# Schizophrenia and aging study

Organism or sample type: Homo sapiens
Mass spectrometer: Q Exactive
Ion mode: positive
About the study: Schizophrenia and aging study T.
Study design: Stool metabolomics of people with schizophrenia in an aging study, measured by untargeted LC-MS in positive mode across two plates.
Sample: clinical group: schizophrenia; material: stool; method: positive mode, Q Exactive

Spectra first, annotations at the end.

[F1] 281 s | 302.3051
57.0703 (3, C4H9+), 70.0654 (2), 71.0858 (2, C5H11+), 83.0856 (2, C6H11+), 88.0757 (8), 91.8887 (2), 95.0855 (2, C7H11+), 101.0598 (1, C5H9O2+), 102.0913 (2), 106.0862 (5), 109.1014 (1, C8H13+ (C10H27NO2 lost)), 119.0856 (2), 121.1012 (2, C9H13+ (C9H27NO2 lost)), 133.1012 (1), 147.1169 (1), 267.1952 (3), 284.2944 (6, C18H38NO+ (H2O lost)), 302.3051 (100, C18H40NO2+ (precursor))
[F2] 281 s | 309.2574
81.0700 (9, C6H9+), 93.0699 (6, C7H9+), 95.0856 (6, C7H11+), 107.0854 (12, C8H11+), 109.1013 (14, C8H13+), 119.0857 (6, C9H11+ (C14H22 lost)), 121.1014 (7, C9H13+ (C14H20 lost)), 145.1013 (61, C11H13+ (C12H20 lost)), 147.1169 (10, C11H15+ (C12H18 lost)), 149.1326 (16, C11H17+ (C12H16 lost)), 161.1326 (10, C12H17+ (C11H16 lost)), 199.1483 (9, C15H19+ (C8H14 lost)), 201.1641 (7, C15H21+ (C8H12 lost)), 213.1643 (9, C16H21+ (C7H12 lost)), 215.1796 (11, C16H23+ (C7H10 lost)), 227.1794 (6, C17H23+ (C6H10 lost)), 265.1797 (6), 309.2574 (100, C23H33+ (precursor))
[F3] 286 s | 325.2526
95.0854 (8, C7H11+), 105.0698 (9, C8H9+), 107.0855 (8, C8H11+), 109.1013 (9, C8H13+), 119.0857 (8, C9H11+), 133.1013 (6, C10H13+ (C13H20O lost)), 145.1013 (29, C11H13+ (C12H20O lost)), 147.1169 (80, C11H15+ (C12H18O lost)), 148.1201 (12), 159.1168 (7, C12H15+ (C11H18O lost)), 161.1322 (10, C12H17+ (C11H16O lost)), 165.1276 (8, C11H17O+ (C12H16 lost)), 197.1324 (7, C15H17+ (C8H16O lost)), 199.1484 (12, C15H19+ (C8H14O lost)), 213.1641 (9, C16H21+ (C7H12O lost)), 215.1792 (11, C16H23+ (C7H10O lost)), 307.2416 (21, C23H31+ (H2O lost)), 325.2523 (100, C23H33O+ (precursor))
[F4] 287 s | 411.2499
134.9843 (1), 152.9947 (3), 162.9790 (2), 180.9897 (16), 199.0003 (1), 237.0522 (2), 255.0628 (1, C13H12NaO4+ (C11H24 lost)), 293.1146 (1), 311.1250 (1, C17H20NaO4+ (C7H16 lost)), 367.1877 (1), 411.2502 (100, C24H36NaO4+ (precursor))
[F5] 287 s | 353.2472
81.0699 (14, C6H9+), 95.0855 (12, C7H11+), 107.0856 (11, C8H11+), 109.1013 (12, C8H13+), 119.0856 (12, C9H11+), 133.1015 (14, C10H13+), 145.1012 (16, C11H13+), 147.1167 (16, C11H15+), 157.1010 (11, C12H13+ (C12H20O2 lost)), 159.1168 (14, C12H15+ (C12H18O2 lost)), 199.1483 (17, C15H19+ (C9H14O2 lost)), 211.1479 (16, C16H19+ (C8H14O2 lost)), 237.1121 (11), 243.1377 (12, C16H19O2+ (C8H14 lost)), 307.2418 (12, C23H31+ (CH2O2 lost)), 335.2368 (30, C24H31O+ (H2O lost)), 336.2401 (11), 353.2475 (100, C24H33O2+ (precursor))
[F6] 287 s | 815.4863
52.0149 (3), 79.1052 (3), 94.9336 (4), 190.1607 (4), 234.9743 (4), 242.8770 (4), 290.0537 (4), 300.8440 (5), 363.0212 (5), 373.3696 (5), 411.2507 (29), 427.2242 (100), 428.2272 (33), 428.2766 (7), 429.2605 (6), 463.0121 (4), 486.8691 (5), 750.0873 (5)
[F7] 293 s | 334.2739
81.0700 (5, C6H9+), 90.9766 (5), 93.0698 (6, C7H9+), 95.0855 (12, C7H11+), 97.0648 (5, C6H9O+), 101.0596 (4, C5H9O2+), 105.0699 (5, C8H9+), 107.0854 (9, C8H11+), 109.1012 (6, C8H13+), 121.1012 (9, C9H13+), 135.1168 (6, C10H15+ (C11H21NO2 lost)), 147.1168 (7, C11H15+ (C10H21NO2 lost)), 149.1327 (5, C11H17+ (C10H19NO2 lost)), 161.1321 (6, C12H17+ (C9H19NO2 lost)), 173.1324 (4, C13H17+ (C8H19NO2 lost)), 175.1483 (8, C13H19+ (C8H17NO2 lost)), 283.2416 (6), 334.2737 (100, C21H36NO2+ (precursor))
[F8] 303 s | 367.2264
81.0700 (6, C6H9+), 85.0647 (6, C5H9O+), 90.9765 (7), 91.8892 (8), 95.0854 (8, C7H11+), 121.0649 (27, C8H9O+), 121.1013 (12, C9H13+), 147.0806 (7, C10H11O+), 163.1115 (8, C11H15O+), 171.0803 (12, C12H11O+ (C12H20O2 lost)), 173.0962 (100, C12H13O+ (C12H18O2 lost)), 174.0995 (11), 199.1123 (9, C14H15O+ (C10H16O2 lost)), 211.1116 (10, C15H15O+ (C9H16O2 lost)), 225.1272 (19, C16H17O+ (C8H14O2 lost)), 237.1275 (9, C17H17O+ (C7H14O2 lost)), 331.2059 (7, C24H27O+ (2 H2O lost)), 367.2267 (34, C24H31O3+ (precursor))
[F9] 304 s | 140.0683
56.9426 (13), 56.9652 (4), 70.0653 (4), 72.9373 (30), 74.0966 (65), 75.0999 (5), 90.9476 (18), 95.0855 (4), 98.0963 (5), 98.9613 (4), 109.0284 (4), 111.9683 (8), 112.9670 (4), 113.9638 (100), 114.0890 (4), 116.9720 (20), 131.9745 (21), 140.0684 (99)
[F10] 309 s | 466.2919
55.0546 (7, C4H7+), 62.0604 (28, C2H8NO+), 64.9777 (9), 69.0702 (7, C5H9+), 75.9587 (6), 81.0700 (6, C6H9+), 83.0855 (6, C6H11+), 95.0855 (14, C7H11+), 107.0856 (7, C8H11+), 123.1171 (6, C9H15+), 135.1173 (9, C10H15+), 155.0104 (11, C3H8O5P+), 163.9701 (7), 262.9224 (11), 295.2820 (7), 325.2734 (100, C20H37O3+ (C2H8NO4P lost)), 326.2772 (25), 326.3091 (6)
[F11] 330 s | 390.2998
81.0699 (14, C6H9+), 93.0698 (7, C7H9+), 95.0854 (15, C7H11+), 107.0855 (13, C8H11+), 109.1012 (10, C8H13+), 119.0856 (7, C9H11+), 121.1012 (14, C9H13+), 133.1013 (8, C10H13+), 135.1169 (17, C10H15+), 147.1169 (12, C11H15+), 149.0233 (11, C8H5O3+), 149.1325 (9, C11H17+), 159.1167 (9, C12H15+), 161.1323 (13, C12H17+), 336.2681 (18, C24H34N+ (3 H2O lost)), 354.2787 (20, C24H36NO+ (2 H2O lost)), 355.2821 (7), 390.2998 (100, C24H40NO3+ (precursor))
[F12] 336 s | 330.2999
60.0448 (60, C2H6NO+), 67.0545 (13, C5H7+), 70.0654 (9, C4H8N+), 76.0393 (10, C2H6NO2+), 81.0699 (19, C6H9+), 83.0856 (15, C6H11+), 95.0854 (23, C7H11+), 97.1012 (11, C7H13+), 109.1013 (14, C8H13+), 149.0597 (14), 240.2685 (10, C16H34N+ (C3H6O3 lost)), 252.2681 (64, C17H34N+ (C2H6O3 lost)), 253.2716 (13), 270.2792 (46, C17H36NO+ (C2H4O2 lost)), 294.2788 (29, C19H36NO+ (2 H2O lost)), 312.2893 (100, C19H38NO2+ (H2O lost)), 313.2935 (26), 330.2993 (25, C19H40NO3+ (precursor))
[F13] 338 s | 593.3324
85.1013 (1), 87.0441 (1), 89.0597 (3), 91.8895 (2), 126.0911 (2), 128.9534 (1), 180.1019 (54, C10H14NO2+), 181.1050 (5), 195.8751 (1), 259.1442 (1), 273.1598 (3), 301.1544 (100, C17H21N2O3+), 302.1580 (17), 305.1856 (2)
[F14] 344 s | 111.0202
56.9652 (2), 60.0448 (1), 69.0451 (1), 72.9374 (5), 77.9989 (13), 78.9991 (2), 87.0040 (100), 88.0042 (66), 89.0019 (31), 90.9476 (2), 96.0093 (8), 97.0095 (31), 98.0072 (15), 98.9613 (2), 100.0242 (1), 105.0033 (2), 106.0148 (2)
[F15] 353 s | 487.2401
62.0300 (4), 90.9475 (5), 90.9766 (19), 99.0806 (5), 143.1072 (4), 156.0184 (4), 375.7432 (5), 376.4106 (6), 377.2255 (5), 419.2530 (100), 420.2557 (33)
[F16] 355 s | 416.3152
81.0700 (11, C6H9+), 95.0855 (12, C7H11+), 107.0855 (10, C8H11+), 109.1012 (13, C8H13+), 119.0857 (12, C9H11+), 121.1013 (17, C9H13+), 123.1170 (10, C9H15+), 133.1014 (12, C10H13+), 135.1171 (33, C10H15+), 137.0599 (14, C8H9O2+), 147.1169 (21, C11H15+), 149.1326 (11, C11H17+), 161.1324 (34, C12H17+), 339.2675 (32, C24H35O+ (C2H7NO2 lost)), 340.2710 (12), 357.2785 (100, C24H37O2+ (C2H5NO lost)), 358.2818 (25), 375.2889 (11, C24H39O3+ (C2H3N lost))
[F17] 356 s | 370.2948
57.0703 (23, C4H9+), 69.0702 (7, C5H9+), 71.0858 (43, C5H11+), 81.0699 (11, C6H9+), 85.1012 (40, C6H13+), 89.0597 (49), 93.0698 (19, C7H9+), 95.0854 (9, C7H11+), 121.0649 (100, C8H9O+), 122.0682 (8), 133.0861 (20), 139.0756 (12, C8H11O2+), 147.0804 (8, C10H11O+), 165.0909 (62, C10H13O2+), 227.1277 (87, C12H19O4+ (C9H21N lost)), 228.1313 (15), 340.8413 (7), 370.2956 (7, C21H40NO4+ (precursor))
[F18] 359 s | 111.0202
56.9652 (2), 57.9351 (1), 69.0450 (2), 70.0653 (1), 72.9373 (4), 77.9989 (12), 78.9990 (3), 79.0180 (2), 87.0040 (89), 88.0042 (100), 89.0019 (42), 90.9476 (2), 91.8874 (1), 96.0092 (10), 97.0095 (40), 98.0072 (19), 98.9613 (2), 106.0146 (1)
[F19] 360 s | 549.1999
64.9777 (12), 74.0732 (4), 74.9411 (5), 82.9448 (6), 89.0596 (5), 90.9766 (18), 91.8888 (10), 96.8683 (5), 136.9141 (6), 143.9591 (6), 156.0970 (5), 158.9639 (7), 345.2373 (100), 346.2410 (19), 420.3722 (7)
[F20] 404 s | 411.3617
81.0700 (31, C6H9+), 95.0854 (100, C7H11+), 107.0856 (27, C8H11+), 109.1012 (73, C8H13+), 119.0857 (28, C9H11+), 121.1013 (36, C9H13+), 123.1169 (26, C9H15+), 133.1013 (26, C10H13+), 135.1169 (34, C10H15+), 147.1170 (28, C11H15+), 149.1325 (40, C11H17+), 161.1324 (29, C12H17+), 175.1481 (31, C13H19+), 177.1638 (40, C13H21+), 189.1640 (25, C14H21+), 191.1796 (31, C14H23+), 203.1794 (36, C15H23+), 411.3622 (33, C29H47O+ (precursor))
[F21] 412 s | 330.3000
57.0703 (46, C4H9+), 67.0545 (28, C5H7+), 69.0701 (35, C5H9+), 71.0858 (42, C5H11+), 81.0700 (41, C6H9+), 83.0856 (51, C6H11+), 95.0854 (26, C7H11+), 97.1012 (47, C7H13+), 109.1012 (21, C8H13+), 111.1169 (17, C8H15+), 123.1168 (29, C9H15+), 133.1012 (15, C10H13+ (C9H27NO3 lost)), 137.1326 (14, C10H17+ (C9H23NO3 lost)), 141.1275 (43, C9H17O+ (C10H23NO2 lost)), 245.2256 (15, C18H29+ (CH11NO3 lost)), 263.2366 (28, C18H31O+ (CH9NO2 lost)), 299.2579 (100, C18H35O3+ (CH5N lost)), 300.2613 (20)
[F22] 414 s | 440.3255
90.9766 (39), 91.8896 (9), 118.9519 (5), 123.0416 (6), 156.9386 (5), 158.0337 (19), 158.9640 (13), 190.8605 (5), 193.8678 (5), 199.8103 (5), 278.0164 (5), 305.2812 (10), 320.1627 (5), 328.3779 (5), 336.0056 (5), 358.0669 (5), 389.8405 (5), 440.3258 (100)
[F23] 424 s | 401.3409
57.0703 (12, C4H9+), 81.0700 (16, C6H9+), 91.0542 (10, C7H7+), 95.0855 (30, C7H11+), 97.0648 (11, C6H9O+), 105.0700 (14, C8H9+), 109.1012 (28, C8H13+), 119.0858 (10, C9H11+), 121.1011 (10, C9H13+), 131.0859 (10, C10H11+), 133.1013 (24, C10H13+), 157.1011 (24, C12H13+), 163.1118 (14, C11H15O+), 211.1479 (12, C16H19+ (C11H26O2 lost)), 365.3201 (21, C27H41+ (2 H2O lost)), 383.3310 (100, C27H43O+ (H2O lost)), 384.3330 (30), 401.3403 (21, C27H45O2+ (precursor))
[F24] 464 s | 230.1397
56.0499 (14, C3H6N+ (C9H10N4 lost)), 81.0448 (9, C4H5N2+ (C8H11N3 lost)), 95.0603 (13, C5H7N2+ (C7H9N3 lost)), 107.0603 (10, C6H7N2+ (C6H9N3 lost)), 122.0713 (16, C6H8N3+ (C6H8N2 lost)), 124.0873 (11, C6H10N3+ (C6H6N2 lost)), 147.0666 (53, C7H7N4+ (C5H9N lost)), 148.0869 (17, C8H10N3+ (C4H6N2 lost)), 149.0826 (33, C7H9N4+ (C5H7N lost)), 165.9626 (8), 173.0824 (10, C9H9N4+ (C3H7N lost)), 187.0979 (27, C10H11N4+ (C2H5N lost)), 188.0932 (24, C9H10N5+ (C3H6 lost)), 188.1060 (100, C10H12N4+•), 189.1136 (22, C10H13N4+ (C2H3N lost)), 190.1091 (18), 214.1097 (12, C11H12N5+ (CH4 lost)), 230.1397 (60, C12H16N5+ (precursor))
[F25] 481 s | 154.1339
68.0498 (12, C4H6N+ (C4H10N2 lost)), 69.0450 (20, C3H5N2+ (C5H11N lost)), 70.0654 (21, C4H8N+ (C4H8N2 lost)), 71.0606 (17, C3H7N2+ (C5H9N lost)), 72.0810 (16, C4H10N+ (C4H6N2 lost)), 83.0605 (16, C4H7N2+ (C4H9N lost)), 85.0761 (19, C4H9N2+ (C4H7N lost)), 95.0603 (35, C5H7N2+ (C3H9N lost)), 97.0760 (32, C5H9N2+ (C3H7N lost)), 109.0762 (26, C6H9N2+ (C2H7N lost)), 110.0714 (63, C5H8N3+ (C3H8 lost)), 111.0917 (43, C6H11N2+ (C2H5N lost)), 112.0870 (100, C5H10N3+ (C3H6 lost)), 114.1026 (27, C5H12N3+ (C3H4 lost)), 136.0872 (32), 137.1076 (16, C8H13N2+ (NH3 lost)), 138.1028 (35, C7H12N3+ (CH4 lost)), 154.1339 (22, C8H16N3+ (precursor))

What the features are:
F1 (302.3051): Ion formula C18H40NO2+; adduct and structure open.
F2 (309.2574): Ion formula C23H33+; adduct and structure open.
F3 (325.2526): Ion formula C23H33O+; adduct and structure open.
F4 (411.2499): C24H36NaO4+; most likely C24H36O4 as [M+Na]+. No structure assigned. Class: Steroids and steroid derivatives. This ion alone may not settle the call.
F5 (353.2472): Ion formula C24H33O2+; adduct and structure open. Class: Steroids and steroid derivatives. Possibly formed in the source.
F6 (815.4863): Unknown.
F7 (334.2739): C21H36NO2+; most likely C21H35NO2 as [M+H]+. No structure assigned.
Candidates for C21H35NO2 [M+H]+, with the chance of each: CC(=NO)C1CCC2C3CCC4CC(O)CCC4(C)C3CCC12C (0.21); CC(O)C1CCC2C3CCC4CC(N=O)CCC4(C)C3CCC12C (0.16); CC1(O)CCC2(C)C(CCC3C4CCC(C=NO)C4(C)CCC32)C1 (0.07); other (0.56)
F8 (367.2264): Ion formula C24H31O3+; adduct and structure open. Class: Steroids and steroid derivatives.
F9 (140.0683): No confident match or formula.
F10 (466.2919): Fragments are those of a lysophosphatidylethanolamine. Mass fits LPE 17:1, C22H44NO7P, as [M+H]+.
F11 (390.2998): Ion formula C24H40NO3+; adduct and structure open. Class: Steroids and steroid derivatives.
F12 (330.2999): C19H40NO3+; most likely C19H39NO3 as [M+H]+. No structure assigned. Class: Sphingolipids.
F13 (593.3324): Ion formula C33H45N4O6+; adduct and structure open. Class: Tetrapyrroles and derivatives.
F14 (111.0202): Not annotated.
F15 (487.2401): Not annotated.
F16 (416.3152): Ion formula C26H42NO3+; adduct and structure open. Class: Steroids and steroid derivatives.
F17 (370.2948): C21H40NO4+; most likely C21H36O4 as [M+NH4]+. No structure assigned. Class: Phenol ethers.
Candidates for C21H36O4 [M+NH4]+, with the chance of each: CCCCCCC(C)(C)c1ccc(OCCOCCOCCO)cc1 (0.29); other (0.71)
F18 (111.0202): Unknown.
F19 (549.1999): Unknown.
F20 (411.3617): Level 3: related to the [M+H-H2O]+ ion of 24(S)-hydroxycholesterol, CC(C)C(O)CCC(C)C1CCC2C3CC=C4CC(O)CCC4(C)C3CCC12C, with +C2H2 (+26.0157 Da). That gives C29H47O+. Most simply C2H2 more (two carbons and a double bond), position undetermined. The formula is firmer than the structure.
F21 (330.3000): Ion formula C19H40NO3+; adduct and structure open.
F22 (440.3255): Unknown.
F23 (401.3409): Ion formula C27H45O2+; adduct and structure open. Class: Steroids and steroid derivatives.
F24 (230.1397): Ion formula C12H16N5+; adduct and structure open. This ion alone may not settle the call.
F25 (154.1339): Ion formula C8H16N3+; adduct and structure open.
